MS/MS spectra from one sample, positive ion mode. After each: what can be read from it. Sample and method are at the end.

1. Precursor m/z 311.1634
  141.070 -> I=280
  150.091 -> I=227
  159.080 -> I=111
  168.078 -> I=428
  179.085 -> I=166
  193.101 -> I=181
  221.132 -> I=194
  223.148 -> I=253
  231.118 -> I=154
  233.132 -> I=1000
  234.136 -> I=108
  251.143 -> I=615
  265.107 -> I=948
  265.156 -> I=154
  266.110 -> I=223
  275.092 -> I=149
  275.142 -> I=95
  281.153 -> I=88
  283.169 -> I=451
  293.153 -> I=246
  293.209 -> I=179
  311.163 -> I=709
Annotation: The ion is C20H23O3+. Estimated probability 0.99. RT = 3.6 min.
Peak formulas, by exact mass: 311.163 precursor; 293.153 C20H21O2+ (loss of H2O); 283.169 C19H23O2+ (loss of CO); 281.153 C19H21O2+ (loss of CH2O); 275.142 C20H19O+ (loss of 2 H2O); 251.143 C18H19O+ (loss of C2H4O2); 233.132 C18H17+ (loss of C2H6O3); 223.148 C17H19+ (loss of C3H4O3); 221.132 C17H17+ (loss of C3H6O3); 193.101 C15H13+ (loss of C5H10O3); 179.085 C14H11+ (loss of C6H12O3); 168.078 C9H12O3+•; 159.080 C11H11O+ (loss of C9H12O2); 141.070 C11H9+ (loss of C9H14O3)

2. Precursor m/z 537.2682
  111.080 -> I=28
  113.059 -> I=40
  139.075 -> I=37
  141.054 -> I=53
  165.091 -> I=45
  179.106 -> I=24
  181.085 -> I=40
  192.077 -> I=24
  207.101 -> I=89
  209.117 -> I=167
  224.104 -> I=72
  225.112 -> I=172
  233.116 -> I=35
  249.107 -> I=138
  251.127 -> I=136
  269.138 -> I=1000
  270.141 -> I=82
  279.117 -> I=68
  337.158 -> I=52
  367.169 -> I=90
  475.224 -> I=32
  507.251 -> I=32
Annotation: The ion is C28H41O10+. Estimated probability 0.99. RT = 3.6 min.
Peak formulas, by exact mass: 279.117 C22H15+; 269.138 C14H21O5+; 251.127 C14H19O4+; 225.112 C12H17O4+; 209.117 C12H17O3+; 207.101 C12H15O3+; 181.085 C10H13O3+; 165.091 C10H13O2+; 141.054 C7H9O3+; 113.059 C6H9O2+

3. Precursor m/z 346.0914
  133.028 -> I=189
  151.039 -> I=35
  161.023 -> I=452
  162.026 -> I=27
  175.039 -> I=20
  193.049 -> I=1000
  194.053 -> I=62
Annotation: The ion is C17H16NO7+. Estimated probability 1.00. RT = 3.6 min.
Peak formulas, by exact mass: 193.049 C10H9O4+ (loss of C7H7NO3); 161.023 C9H5O3+ (loss of C8H11NO4); 133.028 C8H5O2+

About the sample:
Sample origin: Alternaria
Instrument: Q Exactive
Time: 3 weeks
Method: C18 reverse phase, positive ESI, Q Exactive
Extract: ethyl acetate
Material: fungal culture extract
Study: Chemical and Genetic Fungal Diversity
